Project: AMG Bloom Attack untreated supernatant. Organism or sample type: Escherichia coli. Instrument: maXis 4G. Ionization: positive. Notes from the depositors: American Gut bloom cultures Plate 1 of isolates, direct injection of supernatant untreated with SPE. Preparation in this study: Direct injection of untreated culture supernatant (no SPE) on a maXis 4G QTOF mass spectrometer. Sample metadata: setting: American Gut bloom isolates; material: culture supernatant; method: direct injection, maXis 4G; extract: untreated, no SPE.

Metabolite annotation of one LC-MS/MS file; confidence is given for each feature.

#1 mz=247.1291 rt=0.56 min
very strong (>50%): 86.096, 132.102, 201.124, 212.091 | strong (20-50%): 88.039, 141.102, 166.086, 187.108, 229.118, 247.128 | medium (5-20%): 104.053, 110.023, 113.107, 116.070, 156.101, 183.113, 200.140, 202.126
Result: Composition C10H19N2O5+; not identified further. Possibly formed in the source. Estimated probability 1.00.
Peak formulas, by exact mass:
- 247.128 precursor
- 229.118 C10H17N2O4+ (loss of H2O)
- 212.091 C10H14NO4+ (loss of H2O + NH3)
- 201.124 C9H17N2O3+ (loss of CH2O2)
- 187.108 C8H15N2O3+ (loss of C2H4O2)
- 183.113 C9H15N2O2+ (loss of CH2O2 + H2O)
- 166.086 C9H12NO2+ (loss of CH7NO3)
- 156.101 C8H14NO2+ (loss of C2H5NO3)
- 141.102 C7H13N2O+
- 132.102 C6H14NO2+
- 116.070 C5H10NO2+
- 113.107 C6H13N2+
- 110.023 C5H4NO2+
- 88.039 C3H6NO2+
- 86.096 C5H12N+

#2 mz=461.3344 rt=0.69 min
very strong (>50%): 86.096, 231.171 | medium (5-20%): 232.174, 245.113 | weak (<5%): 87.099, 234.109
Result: Composition C22H45N4O6+; not identified further. Estimated probability 0.99.
Peak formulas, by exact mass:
- 245.113 C10H17N2O5+
- 231.171 C11H23N2O3+
- 86.096 C5H12N+

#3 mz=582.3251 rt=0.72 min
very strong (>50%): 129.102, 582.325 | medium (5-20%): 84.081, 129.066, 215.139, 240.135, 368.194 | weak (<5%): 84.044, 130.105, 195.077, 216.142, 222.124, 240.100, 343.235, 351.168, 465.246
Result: Likely formula C26H43N7O8 ([M+H]+, ion C26H44N7O8+). Estimated probability 0.99.
Peak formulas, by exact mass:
- 582.325 precursor
- 368.194 C16H26N5O5+
- 215.139 C10H19N2O3+
- 129.102 C6H13N2O+
- 129.066 C5H9N2O2+
- 84.081 C5H10N+
- 84.044 C4H6NO+

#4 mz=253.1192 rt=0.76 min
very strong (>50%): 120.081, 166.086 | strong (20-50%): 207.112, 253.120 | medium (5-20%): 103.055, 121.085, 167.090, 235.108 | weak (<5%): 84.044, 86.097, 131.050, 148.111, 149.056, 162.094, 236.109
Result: Tentative: Ser-phe (C12H16N2O4, [M+H]+), NC(CO)C(=O)NC(Cc1ccccc1)C(=O)O, or a close isomer.
Peak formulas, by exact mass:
- 253.120 precursor
- 235.108 C12H15N2O3+ (loss of H2O)
- 207.112 C11H15N2O2+ (loss of CH2O2)
- 166.086 C9H12NO2+ (loss of C3H5NO2)
- 149.056 C4H9N2O4+
- 120.081 C8H10N+
- 86.097 C5H12N+
- 84.044 C4H6NO+

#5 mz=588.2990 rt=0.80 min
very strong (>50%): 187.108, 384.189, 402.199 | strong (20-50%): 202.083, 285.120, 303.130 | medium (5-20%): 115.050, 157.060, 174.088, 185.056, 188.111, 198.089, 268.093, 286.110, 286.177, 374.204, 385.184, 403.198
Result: Likely formula C24H41N7O10 ([M+H]+, ion C24H42N7O10+). Class: Carboxylic acids and derivatives. Estimated probability 0.93.
Peak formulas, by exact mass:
- 403.198 C19H31O9+
- 374.204 C15H28N5O6+
- 303.130 C11H19N4O6+
- 285.120 C11H17N4O5+
- 187.108 C8H15N2O3+
- 157.060 C6H9N2O3+
- 115.050 C4H7N2O2+

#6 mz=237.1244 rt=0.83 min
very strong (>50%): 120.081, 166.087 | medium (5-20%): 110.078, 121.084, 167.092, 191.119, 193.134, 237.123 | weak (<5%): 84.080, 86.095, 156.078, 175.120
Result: Likely formula C12H16N2O3 ([M+H]+, ion C12H17N2O3+). Estimated probability 0.95.
Structure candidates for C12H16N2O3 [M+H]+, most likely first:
- Ala-phe, CC(N)C(=O)NC(Cc1ccccc1)C(=O)O: 0.29
- other: 0.71
Peak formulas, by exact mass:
- 237.123 precursor
- 193.134 C11H17N2O+ (loss of CO2)
- 166.087 C9H12NO2+ (loss of C3H5NO)
- 120.081 C8H10N+

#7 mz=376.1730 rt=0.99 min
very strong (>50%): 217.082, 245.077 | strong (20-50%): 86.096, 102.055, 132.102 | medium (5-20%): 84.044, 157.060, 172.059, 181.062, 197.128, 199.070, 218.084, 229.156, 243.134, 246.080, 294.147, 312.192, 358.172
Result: Likely formula C15H25N3O8 ([M+H]+, ion C15H26N3O8+). Estimated probability 0.96.
Structure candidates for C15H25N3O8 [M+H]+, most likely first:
- Asp-Glu-Leu, CC(C)CC(NC(=O)C(CCC(=O)O)NC(=O)C(N)CC(=O)O)C(=O)O: 0.10
- Asp-Glu-Ile, CCC(C)C(NC(=O)C(CCC(=O)O)NC(=O)C(N)CC(=O)O)C(=O)O: 0.07
- Glu-Asp-Ile, CCC(C)C(NC(=O)C(CC(=O)O)NC(=O)C(N)CCC(=O)O)C(=O)O: 0.04
- other: 0.79
Peak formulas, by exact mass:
- 245.077 C9H13N2O6+
- 243.134 C11H19N2O4+
- 217.082 C8H13N2O5+
- 199.070 C8H11N2O4+
- 197.128 C10H17N2O2+
- 172.059 C7H10NO4+
- 157.060 C6H9N2O3+
- 132.102 C6H14NO2+
- 102.055 C4H8NO2+
- 86.096 C5H12N+
- 84.044 C4H6NO+

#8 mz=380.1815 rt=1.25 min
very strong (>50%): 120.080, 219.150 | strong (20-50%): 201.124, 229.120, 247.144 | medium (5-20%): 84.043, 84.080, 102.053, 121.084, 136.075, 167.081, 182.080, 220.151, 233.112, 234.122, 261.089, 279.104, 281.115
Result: Likely formula C18H25N3O6 ([M+H]+, ion C18H26N3O6+). Class: Polypeptides. Estimated probability 0.97.
Structure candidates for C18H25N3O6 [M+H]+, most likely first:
- Phe-Val-Asp, CC(C)C(NC(=O)C(N)Cc1ccccc1)C(=O)NC(CC(=O)O)C(=O)O: 0.19
- other: 0.81
Peak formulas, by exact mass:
- 261.089 C16H11N3O+•
- 247.144 C14H19N2O2+
- 233.112 C9H17N2O5+
- 229.120 C13H15N3O+•
- 219.150 C13H19N2O+
- 201.124 C9H17N2O3+
- 182.080 C9H12NO3+
- 167.081 C8H11N2O2+
- 136.075 C8H10NO+
- 120.080 C8H10N+
- 84.080 C5H10N+
- 84.043 C4H6NO+

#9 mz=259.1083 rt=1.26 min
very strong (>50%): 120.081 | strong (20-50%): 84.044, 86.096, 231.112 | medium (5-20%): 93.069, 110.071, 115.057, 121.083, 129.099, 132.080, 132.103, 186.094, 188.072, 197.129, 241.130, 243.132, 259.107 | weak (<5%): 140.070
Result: Composition C14H15N2O3+; not identified further. Estimated probability 0.99.
Structure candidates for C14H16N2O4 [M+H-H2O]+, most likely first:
- 3-(5-benzyl-3,6-dioxopiperazin-2-yl)propanoic acid, O=C(O)CCC1NC(=O)C(Cc2ccccc2)NC1=O: 0.41
- other: 0.59
Peak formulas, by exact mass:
- 259.107 precursor
- 231.112 C13H15N2O2+ (loss of CO)
- 140.070 C7H10NO2+
- 132.080 C9H10N+
- 120.081 C8H10N+
- 93.069 C7H9+
- 84.044 C4H6NO+

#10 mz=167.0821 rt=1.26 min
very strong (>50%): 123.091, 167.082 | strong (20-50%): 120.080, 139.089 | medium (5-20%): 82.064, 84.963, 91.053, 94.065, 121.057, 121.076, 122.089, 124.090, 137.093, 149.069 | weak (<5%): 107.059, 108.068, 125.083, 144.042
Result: Likely formula C8H10N2O2 ([M+H]+, ion C8H11N2O2+). Estimated probability 0.93.
Structure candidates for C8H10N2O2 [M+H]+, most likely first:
- CCc1nc(C(=O)O)cnc1C (in silico): 0.04
- CCc1cnc(C)c(C(=O)O)n1 (in silico): 0.03
- CCc1ncc(C)nc1C(=O)O (in silico): 0.03
- other: 0.90
Peak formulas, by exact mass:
- 167.082 precursor
- 123.091 C7H11N2+ (loss of CO2)
- 121.076 C7H9N2+ (loss of CH2O2)
- 94.065 C6H8N+ (loss of C2H3NO2)
- 82.064 C5H8N+ (loss of C3H3NO2)

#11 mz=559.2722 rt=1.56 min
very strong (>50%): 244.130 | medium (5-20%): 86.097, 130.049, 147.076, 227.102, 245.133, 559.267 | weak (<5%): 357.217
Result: Likely formula C23H38N6O10 ([M+H]+, ion C23H39N6O10+). Estimated probability 0.96.
Peak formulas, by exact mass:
- 559.267 precursor
- 357.217 C21H29N2O3+
- 227.102 C10H15N2O4+
- 147.076 C5H11N2O3+
- 130.049 C5H8NO3+
- 86.097 C5H12N+

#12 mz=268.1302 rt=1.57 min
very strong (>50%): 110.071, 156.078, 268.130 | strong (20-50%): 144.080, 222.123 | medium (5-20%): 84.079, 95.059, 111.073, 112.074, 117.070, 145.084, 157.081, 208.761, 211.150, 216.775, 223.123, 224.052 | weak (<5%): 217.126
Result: Likely formula C12H17N3O4 ([M+H]+, ion C12H18N3O4+). Estimated probability 0.90.
Peak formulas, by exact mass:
- 268.130 precursor
- 222.123 C11H16N3O2+ (loss of CH2O2)
- 144.080 C10H10N+
- 117.070 C9H9+
- 110.071 C5H8N3+
- 95.059 C5H7N2+

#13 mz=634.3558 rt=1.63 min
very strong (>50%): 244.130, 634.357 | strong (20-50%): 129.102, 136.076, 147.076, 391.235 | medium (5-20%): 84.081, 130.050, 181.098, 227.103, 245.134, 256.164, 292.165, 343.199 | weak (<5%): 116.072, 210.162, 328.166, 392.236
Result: Likely formula C30H47N7O8 ([M+H]+, ion C30H48N7O8+). Estimated probability 0.98.
Structure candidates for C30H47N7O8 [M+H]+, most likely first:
- CC(C)C(NC(=O)C(CCCCN)NC(=O)C(N)Cc1ccc(O)cc1)C(=O)N1CCCC1C(=O)NC(CCC(N)=O)C(=O)O (in silico): 0.21
- CC(C)C(NC(=O)C(Cc1ccc(O)cc1)NC(=O)C(N)CCCCN)C(=O)N1CCCC1C(=O)NC(CCC(N)=O)C(=O)O (in silico): 0.04
- other: 0.75
Peak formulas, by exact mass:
- 634.357 precursor
- 292.165 C15H22N3O3+
- 256.164 C12H22N3O3+
- 147.076 C5H11N2O3+
- 136.076 C8H10NO+
- 130.050 C5H8NO3+
- 129.102 C6H13N2O+
- 84.081 C5H10N+

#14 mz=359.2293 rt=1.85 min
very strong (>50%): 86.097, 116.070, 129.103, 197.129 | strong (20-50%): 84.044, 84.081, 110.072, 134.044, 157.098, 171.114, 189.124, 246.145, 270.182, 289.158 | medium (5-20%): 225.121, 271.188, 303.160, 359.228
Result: Likely formula C16H30N4O5 ([M+H]+, ion C16H31N4O5+). Estimated probability 0.94.
Peak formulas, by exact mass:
- 359.228 precursor
- 246.145 C10H20N3O4+
- 197.129 C10H17N2O2+
- 189.124 C8H17N2O3+
- 157.098 C7H13N2O2+
- 134.044 C4H8NO4+
- 129.103 C6H13N2O+
- 116.070 C5H10NO2+
- 110.072 C5H8N3+
- 86.097 C5H12N+
- 84.081 C5H10N+
- 84.044 C4H6NO+

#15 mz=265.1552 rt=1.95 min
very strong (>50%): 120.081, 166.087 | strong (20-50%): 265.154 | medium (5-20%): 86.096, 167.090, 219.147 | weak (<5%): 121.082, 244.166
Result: Likely formula C14H20N2O3 ([M+H]+, ion C14H21N2O3+). Estimated probability 1.00.
Structure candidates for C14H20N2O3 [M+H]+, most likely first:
- Valylphenylalanine, CC(C)C(N)C(=O)NC(Cc1ccccc1)C(=O)O: 0.30
- other: 0.70
Peak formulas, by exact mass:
- 265.154 precursor
- 166.087 C9H12NO2+ (loss of C5H9NO)
- 120.081 C8H10N+
- 86.096 C5H12N+

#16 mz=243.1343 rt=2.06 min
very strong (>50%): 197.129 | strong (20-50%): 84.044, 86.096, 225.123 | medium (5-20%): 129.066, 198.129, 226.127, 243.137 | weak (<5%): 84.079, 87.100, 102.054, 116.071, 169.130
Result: Composition C11H19N2O4+; not identified further. Estimated probability 1.00.
Peak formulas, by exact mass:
- 225.123 C11H17N2O3+ (loss of H2O)
- 197.129 C10H17N2O2+ (loss of CH2O2)
- 129.066 C5H9N2O2+
- 86.096 C5H12N+
- 84.044 C4H6NO+

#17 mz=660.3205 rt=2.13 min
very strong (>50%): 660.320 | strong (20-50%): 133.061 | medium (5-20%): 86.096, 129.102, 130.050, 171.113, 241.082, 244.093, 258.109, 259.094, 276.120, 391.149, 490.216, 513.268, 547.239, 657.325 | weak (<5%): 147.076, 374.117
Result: Likely formula C27H45N7O12 ([M+H]+, ion C27H46N7O12+). Estimated probability 0.98.
Peak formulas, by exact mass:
- 660.320 precursor
- 547.239 C26H35N4O9+
- 391.149 C19H23N2O7+
- 276.120 C11H14N7O2+
- 171.113 C8H15N2O2+
- 147.076 C5H11N2O3+
- 133.061 C4H9N2O3+
- 130.050 C5H8NO3+
- 129.102 C6H13N2O+
- 86.096 C5H12N+

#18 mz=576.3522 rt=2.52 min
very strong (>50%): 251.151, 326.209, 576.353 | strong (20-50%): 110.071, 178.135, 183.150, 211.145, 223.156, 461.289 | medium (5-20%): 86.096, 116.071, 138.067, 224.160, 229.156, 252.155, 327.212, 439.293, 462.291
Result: Likely formula C28H45N7O6 ([M+H]+, ion C28H46N7O6+). Estimated probability 0.99.
Structure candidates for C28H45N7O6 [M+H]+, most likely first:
- CC(C)CC(NC(=O)C1CCCN1C(=O)C(CC(C)C)NC(=O)C(N)Cc1cnc[nH]1)C(=O)N1CCCC1C(=O)O: 0.13
- CCC(C)C(NC(=O)C1CCCN1C(=O)C(NC(=O)C(N)Cc1cnc[nH]1)C(C)CC)C(=O)N1CCCC1C(=O)O (in silico): 0.04
- CCC(C)C(NC(=O)C(N)Cc1cnc[nH]1)C(=O)N1CCCC1C(=O)NC(CC(C)C)C(=O)N1CCCC1C(=O)O (in silico): 0.03
- other: 0.80
Peak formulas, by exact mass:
- 576.353 precursor
- 326.209 C17H24N7+
- 251.151 C14H21NO3+•
- 229.156 C11H21N2O3+
- 223.156 C13H21NO2+•
- 183.150 C10H19N2O+
- 138.067 C6H8N3O+
- 116.071 C5H10NO2+
- 110.071 C5H8N3+
- 86.096 C5H12N+

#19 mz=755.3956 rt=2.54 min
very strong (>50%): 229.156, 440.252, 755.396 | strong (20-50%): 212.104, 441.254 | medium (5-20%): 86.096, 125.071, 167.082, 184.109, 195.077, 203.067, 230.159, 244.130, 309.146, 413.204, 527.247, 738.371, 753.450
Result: Likely formula C33H54N8O12 ([M+H]+, ion C33H55N8O12+). Estimated probability 0.97.
Peak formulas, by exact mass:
- 755.396 precursor
- 203.067 C8H7N6O+
- 167.082 C8H11N2O2+
- 125.071 C6H9N2O+
- 86.096 C5H12N+

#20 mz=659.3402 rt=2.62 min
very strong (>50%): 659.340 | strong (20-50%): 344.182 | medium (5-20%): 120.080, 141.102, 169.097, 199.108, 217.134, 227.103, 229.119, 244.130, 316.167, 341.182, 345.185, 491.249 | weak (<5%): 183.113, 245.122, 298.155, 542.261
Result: Likely formula C32H46N6O9 ([M+H]+, ion C32H47N6O9+). Estimated probability 0.97.
Structure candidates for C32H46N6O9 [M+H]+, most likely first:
- CC(N)C(=O)N1CCCC1C(=O)NC(Cc1ccccc1)C(=O)N1CCCC1C(=O)NC(CCC(=O)O)C(=O)NC(C(=O)O)C(C)C (in silico): 0.23
- other: 0.77
Peak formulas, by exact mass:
- 659.340 precursor
- 542.261 C27H36N5O7+
- 491.249 C24H35N4O7+
- 344.182 C15H26N3O6+
- 298.155 C17H20N3O2+
- 217.134 C13H17N2O+
- 199.108 C9H15N2O3+
- 183.113 C9H15N2O2+
- 169.097 C8H13N2O2+
- 141.102 C7H13N2O+
- 120.080 C8H10N+

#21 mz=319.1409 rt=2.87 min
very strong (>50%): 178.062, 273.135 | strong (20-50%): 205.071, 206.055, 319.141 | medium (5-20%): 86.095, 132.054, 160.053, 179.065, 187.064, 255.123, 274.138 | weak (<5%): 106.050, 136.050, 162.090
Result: Likely formula C15H18N4O4 ([M+H]+, ion C15H19N4O4+). Estimated probability 0.96.
Peak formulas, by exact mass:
- 319.141 precursor
- 273.135 C14H17N4O2+ (loss of CH2O2)
- 255.123 C14H15N4O+ (loss of CH2O2 + H2O)
- 206.055 C9H8N3O3+
- 205.071 C9H9N4O2+
- 178.062 C8H8N3O2+
- 136.050 C6H6N3O+
- 106.050 C3H8NO3+

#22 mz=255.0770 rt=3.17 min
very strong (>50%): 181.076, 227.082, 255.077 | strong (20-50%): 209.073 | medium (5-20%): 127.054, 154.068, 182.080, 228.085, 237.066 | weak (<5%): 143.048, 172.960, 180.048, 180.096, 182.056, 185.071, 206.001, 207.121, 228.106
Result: Likely formula C14H10N2O3 ([M+H]+, ion C14H11N2O3+). Estimated probability 0.96.
Structure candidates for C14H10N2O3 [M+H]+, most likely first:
- 9H-Pyrido(3,4-b)indole-3-carboxylic acid, 1-acetyl-, CC(=O)c1nc(C(=O)O)cc2c1[nH]c1ccccc12: 0.15
- O=C(O)c1cc2c([nH]c3ccccc32)c(C=CO)n1 (in silico): 0.10
- other: 0.75
Peak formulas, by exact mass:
- 255.077 precursor
- 237.066 C14H9N2O2+ (loss of H2O)
- 227.082 C13H11N2O2+ (loss of CO)
- 185.071 C11H9N2O+ (loss of C3H2O2)
- 181.076 C12H9N2+ (loss of C2H2O3)
- 127.054 C10H7+

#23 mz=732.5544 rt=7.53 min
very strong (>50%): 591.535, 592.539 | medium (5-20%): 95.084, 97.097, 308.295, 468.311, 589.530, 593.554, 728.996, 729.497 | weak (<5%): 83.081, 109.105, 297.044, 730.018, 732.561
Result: Fragments are those of a phosphatidylethanolamine. Mass fits PE 35:1, C40H78NO8P, as [M+H]+. Sum composition; the individual chains are not resolved.
Peak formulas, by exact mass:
- 732.561 precursor
- 591.535 C38H71O4+
- 589.530 C35H74O4P+
- 308.295 C20H38NO+

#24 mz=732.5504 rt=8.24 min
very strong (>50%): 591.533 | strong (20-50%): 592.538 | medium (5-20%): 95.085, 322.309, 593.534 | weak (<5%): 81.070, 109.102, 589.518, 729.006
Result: Fragments are those of a phosphatidylethanolamine. Mass fits PE 35:1, C40H78NO8P, as [M+H]+.
Peak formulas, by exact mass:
- 591.533 C38H71O4+
- 322.309 C21H40NO+
- 95.085 C7H11+

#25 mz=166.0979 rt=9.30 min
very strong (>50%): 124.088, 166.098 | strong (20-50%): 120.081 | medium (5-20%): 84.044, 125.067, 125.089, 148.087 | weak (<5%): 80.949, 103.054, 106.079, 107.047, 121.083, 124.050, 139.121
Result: Likely formula C8H11N3O ([M+H]+, ion C8H12N3O+). Estimated probability 0.96.
Structure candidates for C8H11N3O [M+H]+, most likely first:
- N-(2,5-dimethylpyrimidin-4-yl)acetamide, CC(=O)Nc1nc(C)ncc1C (in silico): 0.08
- N-(4,6-dimethylpyrimidin-2-yl)acetamide, CC(=O)Nc1nc(C)cc(C)n1: 0.03
- other: 0.89
Peak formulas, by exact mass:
- 166.098 precursor
- 148.087 C8H10N3+ (loss of H2O)
- 124.088 C6H10N3+ (loss of C2H2O)
- 84.044 C4H6NO+ (loss of C4H6N2)
